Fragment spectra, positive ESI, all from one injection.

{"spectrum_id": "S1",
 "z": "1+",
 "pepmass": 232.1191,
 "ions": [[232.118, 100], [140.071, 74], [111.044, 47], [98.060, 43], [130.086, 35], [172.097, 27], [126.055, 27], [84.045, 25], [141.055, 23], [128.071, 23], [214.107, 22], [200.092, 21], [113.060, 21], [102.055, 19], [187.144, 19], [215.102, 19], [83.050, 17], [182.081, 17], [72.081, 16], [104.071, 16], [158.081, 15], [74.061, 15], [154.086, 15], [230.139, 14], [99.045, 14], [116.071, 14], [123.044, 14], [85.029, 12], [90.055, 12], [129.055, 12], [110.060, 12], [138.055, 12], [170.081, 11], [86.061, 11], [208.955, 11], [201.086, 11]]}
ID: The ion is C10H18NO5+. Estimated probability 1.00. Observed at 1.8 min.
Peak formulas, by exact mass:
  72.081 = C4H10N+
  74.061 = C3H8NO+
  83.050 = C5H7O+
  84.045 = C4H6NO+
  85.029 = C4H5O2+
  86.061 = C4H8NO+
  90.055 = C3H8NO2+
  98.060 = C5H8NO+
  99.045 = C5H7O2+
  102.055 = C4H8NO2+
  104.071 = C4H10NO2+
  110.060 = C6H8NO+
  111.044 = C6H7O2+
  113.060 = C6H9O2+
  116.071 = C5H10NO2+
  123.044 = C7H7O2+
  126.055 = C6H8NO2+
  128.071 = C6H10NO2+
  129.055 = C6H9O3+
  130.086 = C6H12NO2+
  138.055 = C7H8NO2+
  140.071 = C7H10NO2+
  141.055 = C7H9O3+
  154.086 = C8H12NO2+
  158.081 = C7H12NO3+
  170.081 = C8H12NO3+
  172.097 = C8H14NO3+
  182.081 = C9H12NO3+
  200.092 = C9H14NO4+
  214.107 = C10H16NO4+
  232.118 = C10H18NO5+ precursor

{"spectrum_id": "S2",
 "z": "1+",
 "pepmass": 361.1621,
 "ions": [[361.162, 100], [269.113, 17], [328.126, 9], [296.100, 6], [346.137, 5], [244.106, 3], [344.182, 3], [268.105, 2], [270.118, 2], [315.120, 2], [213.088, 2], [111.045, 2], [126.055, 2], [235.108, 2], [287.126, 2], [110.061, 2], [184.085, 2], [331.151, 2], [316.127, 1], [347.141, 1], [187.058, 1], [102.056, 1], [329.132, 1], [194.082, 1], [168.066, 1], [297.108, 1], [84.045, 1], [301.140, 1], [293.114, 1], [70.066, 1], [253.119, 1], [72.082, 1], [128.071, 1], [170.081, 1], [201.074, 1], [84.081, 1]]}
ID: Ion C15H25N2O8+, likely [M+H]+ of C15H24N2O8; structure open. Likely class: Carboxylic acids and derivatives. Estimated probability 0.92. Observed at 1.8 min.
Peak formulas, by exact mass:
  70.066 = C4H8N+
  72.082 = C4H10N+
  84.045 = C4H6NO+
  84.081 = C5H10N+
  102.056 = C4H8NO2+
  110.061 = C6H8NO+
  111.045 = C6H7O2+
  126.055 = C6H8NO2+
  128.071 = C6H10NO2+
  168.066 = C8H10NO3+
  170.081 = C8H12NO3+
  194.082 = C10H12NO3+
  213.088 = C9H13N2O4+
  235.108 = C12H15N2O3+
  244.106 = C10H16N2O5+•
  253.119 = C12H17N2O4+
  268.105 = C12H16N2O5+•
  269.113 = C12H17N2O5+
  287.126 = C12H19N2O6+
  293.114 = C14H17N2O5+
  296.100 = C13H16N2O6+•
  297.108 = C13H17N2O6+
  301.140 = C13H21N2O6+
  315.120 = C13H19N2O7+
  328.126 = C14H20N2O7+•
  331.151 = C14H23N2O7+
  346.137 = C14H22N2O8+•
  361.162 = C15H25N2O8+ precursor

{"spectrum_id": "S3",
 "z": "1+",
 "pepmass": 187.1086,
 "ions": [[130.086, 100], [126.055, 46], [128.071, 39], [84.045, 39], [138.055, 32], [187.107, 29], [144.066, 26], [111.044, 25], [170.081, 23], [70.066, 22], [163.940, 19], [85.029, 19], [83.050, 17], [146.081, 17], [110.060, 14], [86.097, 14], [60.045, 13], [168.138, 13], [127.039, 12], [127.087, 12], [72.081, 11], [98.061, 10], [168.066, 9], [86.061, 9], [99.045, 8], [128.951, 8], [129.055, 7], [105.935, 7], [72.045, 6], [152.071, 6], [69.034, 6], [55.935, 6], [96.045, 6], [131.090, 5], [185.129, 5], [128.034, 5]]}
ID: The ion is C8H15N2O3+. Estimated probability 0.94. Observed at 1.8 min.
Peak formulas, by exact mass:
  60.045 = C2H6NO+
  69.034 = C4H5O+
  70.066 = C4H8N+
  72.045 = C3H6NO+
  72.081 = C4H10N+
  83.050 = C5H7O+
  84.045 = C4H6NO+
  85.029 = C4H5O2+
  86.061 = C4H8NO+
  86.097 = C5H12N+
  96.045 = C5H6NO+
  98.061 = C5H8NO+
  99.045 = C5H7O2+
  110.060 = C6H8NO+
  111.044 = C6H7O2+
  126.055 = C6H8NO2+
  127.039 = C6H7O3+
  127.087 = C6H11N2O+
  128.034 = C5H6NO3+
  128.071 = C6H10NO2+
  129.055 = C6H9O3+
  130.086 = C6H12NO2+
  138.055 = C7H8NO2+
  144.066 = C6H10NO3+
  146.081 = C6H12NO3+
  152.071 = C8H10NO2+
  170.081 = C8H12NO3+
  187.107 = C8H15N2O3+ precursor

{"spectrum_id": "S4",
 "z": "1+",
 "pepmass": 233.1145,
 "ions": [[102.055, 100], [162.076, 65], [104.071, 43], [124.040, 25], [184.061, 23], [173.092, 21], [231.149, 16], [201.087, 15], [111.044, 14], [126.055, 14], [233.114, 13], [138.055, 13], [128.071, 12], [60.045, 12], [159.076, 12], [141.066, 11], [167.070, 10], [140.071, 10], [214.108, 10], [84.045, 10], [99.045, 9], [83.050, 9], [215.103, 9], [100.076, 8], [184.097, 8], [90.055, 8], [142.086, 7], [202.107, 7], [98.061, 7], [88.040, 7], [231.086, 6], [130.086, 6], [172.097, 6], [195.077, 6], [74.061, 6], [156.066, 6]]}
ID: Ion C9H17N2O5+, likely [M+H]+ of C9H16N2O5; structure open. Likely class: Carboxylic acids and derivatives. Estimated probability 0.94. Observed at 2.0 min.
Peak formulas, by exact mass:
  60.045 = C2H6NO+
  74.061 = C3H8NO+
  83.050 = C5H7O+
  84.045 = C4H6NO+
  88.040 = C3H6NO2+
  90.055 = C3H8NO2+
  98.061 = C5H8NO+
  99.045 = C5H7O2+
  100.076 = C5H10NO+
  102.055 = C4H8NO2+
  104.071 = C4H10NO2+
  111.044 = C6H7O2+
  124.040 = C6H6NO2+
  126.055 = C6H8NO2+
  128.071 = C6H10NO2+
  130.086 = C6H12NO2+
  138.055 = C7H8NO2+
  140.071 = C7H10NO2+
  141.066 = C6H9N2O2+
  142.086 = C7H12NO2+
  156.066 = C7H10NO3+
  159.076 = C6H11N2O3+
  162.076 = C6H12NO4+
  172.097 = C8H14NO3+
  173.092 = C7H13N2O3+
  184.061 = C8H10NO4+
  201.087 = C8H13N2O4+
  215.103 = C9H15N2O4+
  233.114 = C9H17N2O5+ precursor

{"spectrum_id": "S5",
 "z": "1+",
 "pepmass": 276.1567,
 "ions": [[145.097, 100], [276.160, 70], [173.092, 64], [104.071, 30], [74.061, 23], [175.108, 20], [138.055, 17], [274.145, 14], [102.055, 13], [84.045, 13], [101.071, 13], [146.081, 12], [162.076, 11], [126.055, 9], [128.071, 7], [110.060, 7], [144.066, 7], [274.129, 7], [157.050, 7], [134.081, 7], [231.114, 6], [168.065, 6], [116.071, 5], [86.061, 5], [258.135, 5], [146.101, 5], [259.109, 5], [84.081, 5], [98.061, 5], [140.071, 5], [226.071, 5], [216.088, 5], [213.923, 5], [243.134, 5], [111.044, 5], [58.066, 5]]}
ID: Ion C11H22N3O5+, likely [M+H]+ of C11H21N3O5; structure open. Estimated probability 0.98. Observed at 1.8 min.
Peak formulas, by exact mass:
  58.066 = C3H8N+
  74.061 = C3H8NO+
  84.045 = C4H6NO+
  84.081 = C5H10N+
  86.061 = C4H8NO+
  98.061 = C5H8NO+
  101.071 = C4H9N2O+
  102.055 = C4H8NO2+
  104.071 = C4H10NO2+
  110.060 = C6H8NO+
  111.044 = C6H7O2+
  116.071 = C5H10NO2+
  126.055 = C6H8NO2+
  128.071 = C6H10NO2+
  134.081 = C5H12NO3+
  138.055 = C7H8NO2+
  140.071 = C7H10NO2+
  144.066 = C6H10NO3+
  145.097 = C6H13N2O2+
  146.081 = C6H12NO3+
  157.050 = C7H9O4+
  162.076 = C6H12NO4+
  168.065 = C8H10NO3+
  173.092 = C7H13N2O3+
  175.108 = C7H15N2O3+
  216.088 = C9H14NO5+

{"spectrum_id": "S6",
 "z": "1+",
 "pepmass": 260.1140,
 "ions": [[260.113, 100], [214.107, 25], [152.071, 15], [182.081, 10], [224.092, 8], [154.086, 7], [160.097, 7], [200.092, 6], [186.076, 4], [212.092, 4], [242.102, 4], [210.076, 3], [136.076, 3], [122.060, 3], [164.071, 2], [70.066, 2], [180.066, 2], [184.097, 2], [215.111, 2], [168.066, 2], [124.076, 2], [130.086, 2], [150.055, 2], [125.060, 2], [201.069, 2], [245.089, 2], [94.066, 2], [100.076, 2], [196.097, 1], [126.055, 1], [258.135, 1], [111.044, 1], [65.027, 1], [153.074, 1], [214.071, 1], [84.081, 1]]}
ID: Ion C11H18NO6+, likely [M+H]+ of C11H17NO6; structure open. Likely class: Carboxylic acids and derivatives. Estimated probability 0.96. Observed at 1.8 min.
Peak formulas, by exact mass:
  70.066 = C4H8N+
  84.081 = C5H10N+
  94.066 = C6H8N+
  100.076 = C5H10NO+
  111.044 = C6H7O2+
  122.060 = C7H8NO+
  124.076 = C7H10NO+
  125.060 = C7H9O2+
  126.055 = C6H8NO2+
  130.086 = C6H12NO2+
  136.076 = C8H10NO+
  150.055 = C8H8NO2+
  152.071 = C8H10NO2+
  154.086 = C8H12NO2+
  160.097 = C7H14NO3+
  164.071 = C9H10NO2+
  168.066 = C8H10NO3+
  180.066 = C9H10NO3+
  182.081 = C9H12NO3+
  184.097 = C9H14NO3+
  186.076 = C8H12NO4+
  196.097 = C10H14NO3+
  200.092 = C9H14NO4+
  210.076 = C10H12NO4+
  212.092 = C10H14NO4+
  214.071 = C9H12NO5+
  214.107 = C10H16NO4+
  224.092 = C11H14NO4+
  242.102 = C11H16NO5+
  260.113 = C11H18NO6+ precursor

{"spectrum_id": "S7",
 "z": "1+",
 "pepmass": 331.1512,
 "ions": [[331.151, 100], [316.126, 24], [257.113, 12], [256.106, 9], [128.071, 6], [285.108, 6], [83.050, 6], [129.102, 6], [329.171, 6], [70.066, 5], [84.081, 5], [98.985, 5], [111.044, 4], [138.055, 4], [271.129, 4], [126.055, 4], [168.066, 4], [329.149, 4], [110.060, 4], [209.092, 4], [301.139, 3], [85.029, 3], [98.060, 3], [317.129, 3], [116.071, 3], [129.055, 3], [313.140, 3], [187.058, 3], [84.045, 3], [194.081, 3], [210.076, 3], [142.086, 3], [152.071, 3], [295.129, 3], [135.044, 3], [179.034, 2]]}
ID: Ion C14H23N2O7+, likely [M+H]+ of C14H22N2O7; structure open. Estimated probability 0.94. Observed at 1.9 min.
Peak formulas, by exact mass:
  70.066 = C4H8N+
  83.050 = C5H7O+
  84.045 = C4H6NO+
  84.081 = C5H10N+
  85.029 = C4H5O2+
  98.060 = C5H8NO+
  110.060 = C6H8NO+
  111.044 = C6H7O2+
  116.071 = C5H10NO2+
  126.055 = C6H8NO2+
  128.071 = C6H10NO2+
  129.055 = C6H9O3+
  129.102 = C6H13N2O+
  135.044 = C8H7O2+
  138.055 = C7H8NO2+
  142.086 = C7H12NO2+
  152.071 = C8H10NO2+
  168.066 = C8H10NO3+
  179.034 = C9H7O4+
  187.058 = C3H11N2O7+
  194.081 = C10H12NO3+
  209.092 = C10H13N2O3+
  210.076 = C10H12NO4+
  256.106 = C11H16N2O5+•
  257.113 = C11H17N2O5+
  271.129 = C12H19N2O5+
  285.108 = C12H17N2O6+
  295.129 = C14H19N2O5+
  301.139 = C13H21N2O6+
  313.140 = C14H21N2O6+
  316.126 = C13H20N2O7+•
  331.151 = C14H23N2O7+ precursor

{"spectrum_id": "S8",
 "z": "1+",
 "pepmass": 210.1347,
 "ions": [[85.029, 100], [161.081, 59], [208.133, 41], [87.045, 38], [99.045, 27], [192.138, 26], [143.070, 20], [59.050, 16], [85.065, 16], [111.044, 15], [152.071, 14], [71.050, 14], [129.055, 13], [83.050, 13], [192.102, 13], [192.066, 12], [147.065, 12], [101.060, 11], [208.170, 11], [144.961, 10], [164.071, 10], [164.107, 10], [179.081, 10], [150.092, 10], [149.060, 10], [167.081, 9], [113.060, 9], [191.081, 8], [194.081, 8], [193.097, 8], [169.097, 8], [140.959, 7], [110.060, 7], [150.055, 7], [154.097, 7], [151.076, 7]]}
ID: Ion C8H20NO5+, likely [M+NH4]+ of C8H16O5; structure open. Likely class: Organooxygen compounds. Estimated probability 0.97. Observed at 1.9 min.
Peak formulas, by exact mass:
  59.050 = C3H7O+
  71.050 = C4H7O+
  83.050 = C5H7O+
  85.029 = C4H5O2+
  85.065 = C5H9O+
  87.045 = C4H7O2+
  99.045 = C5H7O2+
  101.060 = C5H9O2+
  111.044 = C6H7O2+
  113.060 = C6H9O2+
  129.055 = C6H9O3+
  143.070 = C7H11O3+
  147.065 = C6H11O4+
  161.081 = C7H13O4+

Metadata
Listed for the study as a whole: Synechococcus, environmental samples
MS platform: Q Exactive HF-X
Preparation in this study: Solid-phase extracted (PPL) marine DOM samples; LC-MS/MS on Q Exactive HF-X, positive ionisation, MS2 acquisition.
Run details: method: positive mode, MS2, Q Exactive HF-X
Title: DOM Interlab-LCMS 2021 - lab 18
